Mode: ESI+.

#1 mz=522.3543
strong (>30%): 184.073 [C5H15NO4P+]
medium (5-30%): 522.354 [C26H53NO7P+ (precursor)] 104.107 [C5H14NO+] 185.075 504.346
weak (<5%): 166.062 [C5H13NO3P+] 124.998 86.096 258.111 339.287
Assignment: Level 3: LPC 18:1 | C26H52NO7P | [M+H]+. The chain is known only by its carbons and double bonds. Eluted at 6.7 min.

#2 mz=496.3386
strong (>30%): 184.072 [C5H15NO4P+] 104.106 [C5H14NO+]
medium (5-30%): 496.341 [C24H51NO7P+ (precursor)] 86.096 [C5H12N+] 124.999 [C2H6O4P+]
weak (<5%): 313.275 478.328 166.062 258.107
Assignment: lysophosphatidylcholine; LPC 16:0; C24H50NO7P; [M+H]+. Branching and the place of the chain on the backbone are not determined. Eluted at 6.6 min.

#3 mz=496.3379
strong (>30%): 184.072 [C5H15NO4P+] 437.202
medium (5-30%): 167.978 124.999 [C2H6O4P+]
weak (<5%): 86.095 455.218 166.059 214.994 98.981 294.128 478.321 314.275 371.105 449.205
Assignment: Composition C24H51NO7P+; not identified further. Class: Glycerophospholipids. Eluted at 6.5 min.

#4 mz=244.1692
strong (>30%): 159.067 [C10H9NO+•] 244.169 [C16H22NO+ (precursor)] 172.074 [C11H10NO+ from *CCc1cc(=O)c2ccccc2[nH]1]
medium (5-30%): 160.072 173.080
weak (<5%): 184.075 130.064 [C9H8N+ loss of C7H14O] 186.090 120.043
Assignment: Best structure, with high confidence: HHQ, CCCCCCCc1cc(=O)c2ccccc2[nH]1 (C16H21NO, [M+H]+). Eluted at 5.1 min.
Candidates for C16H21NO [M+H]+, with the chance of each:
1.00 HHQ, CCCCCCCc1cc(=O)c2ccccc2[nH]1
0.00 not listed

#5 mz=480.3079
strong (>30%): 339.289 [C21H39O3+ loss of C2H8NO4P]
medium (5-30%): 340.293 308.295 [C20H38NO+ loss of C3H9O6P] 155.010 [C3H8O5P+]
weak (<5%): 95.084 98.984 265.252 135.116 341.298 173.022 109.100 247.240
Assignment: [M+H]+ of LPE 18:1, C23H46NO7P (rule-based lipid annotation). Double-bond position and branching are not determined. Eluted at 6.7 min.

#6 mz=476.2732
strong (>30%): 433.232 [C19H39NaO7P+ loss of C2H5N] 313.273 [C19H37O3+ loss of C2H7NNaO4P]
medium (5-30%): 415.219 [C19H37NaO6P+ loss of C2H7NO] 476.273 [C21H44NNaO7P+ (precursor)] 195.002 [C3H9NaO6P+] 120.965 314.275 353.268
weak (<5%): 296.292 176.990 164.008 [C2H8NNaO4P+] 184.072 145.998 [C2H6NNaO3P+]
Assignment: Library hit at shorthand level: LPE 16:0 | C21H44NO7P | [M+Na]+. The spectrum gives chain length, not branching or attachment site. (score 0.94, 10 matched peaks). Eluted at 6.5 min.

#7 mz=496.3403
strong (>30%): 184.073 [C5H15NO4P+]
medium (5-30%): 104.106 [C5H14NO+] 496.340 [C24H51NO7P+ (precursor)] 185.076 124.999 [C2H6O4P+] 86.095 [C5H12N+]
weak (<5%): 313.274 478.328 166.062
Assignment: Level 3: LPC 16:0 | C24H50NO7P | [M+H]+. The spectrum gives chain length, not branching or attachment site. Eluted at 6.6 min.

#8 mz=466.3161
strong (>30%): 412.285 [C26H38NO3+ loss of 3 H2O] 337.252 [C24H33O+ loss of C2H11NO5] 319.241 [C24H31+ loss of C2H13NO6]
medium (5-30%): 227.143 [C16H19O+] 209.132 [C16H17+] 158.081 [C7H12NO3+ from *C(C)CCC(=O)NCC(=O)O] 413.288 213.163 [C16H21+] 199.147 [C15H19+] 338.256 211.147 [C16H19+] 159.117 [C12H15+] 185.131 [C14H17+] 171.116 [C13H15+] 107.084 [C8H11+] 145.100 [C11H13+] 295.242 293.226 225.163 [C17H21+] 241.194 [C18H25+] 243.173 [C17H23O+] 119.085 [C9H11+] 430.296 76.039 [C2H6NO2+] 133.100 [C10H13+] 161.132 [C12H17+] 239.181 183.116 [C14H15+] 187.148 147.116 [C11H15+] 169.100 [C13H13+] 121.101 229.158 [C16H21O+] 355.264 [C24H35O2+ loss of C2H9NO4] 228.147 223.147 [C17H19+]
Assignment: Level 2: glycocholic acid | C26H43NO6 | [M+H]+ | CC(CCC(=O)NCC(=O)O)C1CCC2C3C(O)CC4CC(O)CCC4(C)C3CC(O)C12C A positional isomer or stereoisomer could give the same spectrum. Eluted at 4.6 min.

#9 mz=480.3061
strong (>30%): 104.106 [C5H14NO+] 184.073 [C5H15NO4P+] 339.289 [C21H39O3+ loss of C2H8NO4P]
medium (5-30%): 125.000 [C2H6O4P+] 167.978 265.258 155.011 135.118 296.294 [C19H38NO+ loss of C4H9O6P]
weak (<5%): 308.288 87.097 358.982 80.948 196.088 174.013 229.105 366.052 280.913 364.205 439.222 400.997 404.064 210.220 225.032 205.197 448.212 189.154 298.951 243.032
Assignment: Composition C23H47NO7P+; not identified further. Eluted at 6.7 min.

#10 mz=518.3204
strong (>30%): 459.248 [C21H41NaO7P+ loss of C3H9N] 104.106 [C5H14NO+]
medium (5-30%): 518.320 [C24H50NNaO7P+ (precursor)] 460.253 146.982 [C2H5NaO4P+] 313.274 86.095 [C5H12N+]
weak (<5%): 184.074 478.328 240.096 415.221 [C19H37NaO6P+ loss of C5H13NO]
Assignment: LPC 16:0, C24H50NO7P, [M+Na]+ (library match). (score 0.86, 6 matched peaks). Eluted at 6.6 min.

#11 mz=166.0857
strong (>30%): 103.054 [C8H7+ loss of CH5NO2] 120.080 [C8H10N+ phenylalanine immonium] 77.037 [C6H5+ phenyl]
medium (5-30%): 91.053 [C7H7+ benzyl/tropylium] 79.053 93.069 [C7H9+ from *Cc1ccccc1]
weak (<5%): 118.064 [C8H8N+ loss of CH4O2]
Assignment: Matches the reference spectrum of Phenylalanine. Formula C9H11NO2, ion [M+H]+, structure NC(Cc1ccccc1)C(=O)O. Stereochemistry is not determined. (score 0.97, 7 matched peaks). Eluted at 0.6 min.

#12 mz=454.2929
strong (>30%): 313.273 [C19H37O3+ loss of C2H8NO4P]
medium (5-30%): 314.277 282.279 [C18H36NO+ loss of C3H9O6P]
weak (<5%): 155.010 [C3H8O5P+] 98.983 95.084 239.236 85.101 109.099 173.021 198.053
Assignment: LPE 16:0, C21H44NO7P, [M+H]+; lysophosphatidylethanolamine by its class-specific fragments. Eluted at 6.5 min.

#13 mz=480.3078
strong (>30%): 339.289 [C21H39O3+ loss of C2H8NO4P]
medium (5-30%): 340.290 121.101 [C9H13+] 184.072 [C5H15NO4P+] 308.291 265.251 [C18H33O+] 83.085 [C6H11+] 153.126 [C10H17O+]
weak (<5%): 135.118 247.240 [C18H31+] 95.082 296.301 402.057 341.294 139.111 165.164 311.128 69.068 111.046 318.020 337.271 124.997 199.990 191.182 125.130 140.069 205.195 436.120
Assignment: Composition C23H47NO7P+; not identified further. Eluted at 6.6 min.

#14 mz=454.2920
strong (>30%): 313.274 [C19H37O3+ loss of C2H8NO4P]
medium (5-30%): 257.247 [C16H33O2+ loss of C5H12NO5P] 282.276 239.236 [C16H31O+] 137.132 [C10H17+] 179.179 [C13H23+]
weak (<5%): 71.085 [C5H11+] 107.962 124.118 452.246 85.099 99.115 324.173 191.180 119.091 137.056 311.255 334.071 337.194 351.150 370.878 208.171 275.003 303.206 359.074 395.139 375.225
Assignment: [M+H]+ of LPE 16:0, C21H44NO7P (rule-based lipid annotation). The spectrum gives chain length, not branching or attachment site. Eluted at 6.4 min.

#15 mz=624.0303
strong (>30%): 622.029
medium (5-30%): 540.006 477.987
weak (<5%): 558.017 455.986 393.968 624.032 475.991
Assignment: Not annotated. Eluted at 2.0 min.

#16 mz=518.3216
strong (>30%): 184.072
medium (5-30%): 459.249 [C21H41NaO7P+ loss of C3H9N] 104.106 [C5H14NO+] 124.999 339.284 [C19H40NaO3+ loss of C5H10NO4P] 313.274 185.076 518.315 [C24H50NNaO7P+ (precursor)] 146.984 [C4H4O4P+]
weak (<5%): 515.055 438.019 86.095
Assignment: Composition C24H50NNaO7P+; not identified further. Eluted at 6.6 min.

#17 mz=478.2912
strong (>30%): 402.055 337.273 [C21H37O3+ loss of C2H8NO4P] 293.044
medium (5-30%): 261.070 375.097 217.015 109.103 81.068 280.144 377.097 319.196 323.241 185.074 249.109 370.089 124.997 363.122 338.267 [C20H36NO3+ loss of C3H9O4P] 165.069 [C13H9+] 142.056 307.141 404.062 238.081 362.359 207.022 207.948 298.738 311.249 340.196 322.220 337.009 475.311 317.137 357.144 253.938 398.913
Assignment: Level 3: LPE 18:2 | C23H44NO7P | [M+H]+. Eluted at 6.3 min.

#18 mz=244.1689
strong (>30%): 159.067 [C10H9NO+•] 244.169 [C16H22NO+ (precursor)]
medium (5-30%): 172.075 [C11H10NO+ from *CCc1cc(=O)c2ccccc2[nH]1] 130.064 [C9H8N+ loss of C7H14O]
weak (<5%): 145.052 82.074
Assignment: Best structure, with high confidence: HHQ, CCCCCCCc1cc(=O)c2ccccc2[nH]1 (C16H21NO, [M+H]+). Class: Quinolines and derivatives. Eluted at 5.1 min.
Candidates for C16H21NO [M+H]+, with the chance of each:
0.98 HHQ, CCCCCCCc1cc(=O)c2ccccc2[nH]1
0.02 not listed

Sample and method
Mass spectrometer: impact
Time: 72 h
Medium: SCFM1 with 0.5% porcine gastric mucin
Run type: medium control
Study: Porcine Gastric Mucin Impacts Pseudomonas aeruginosa Chemotype
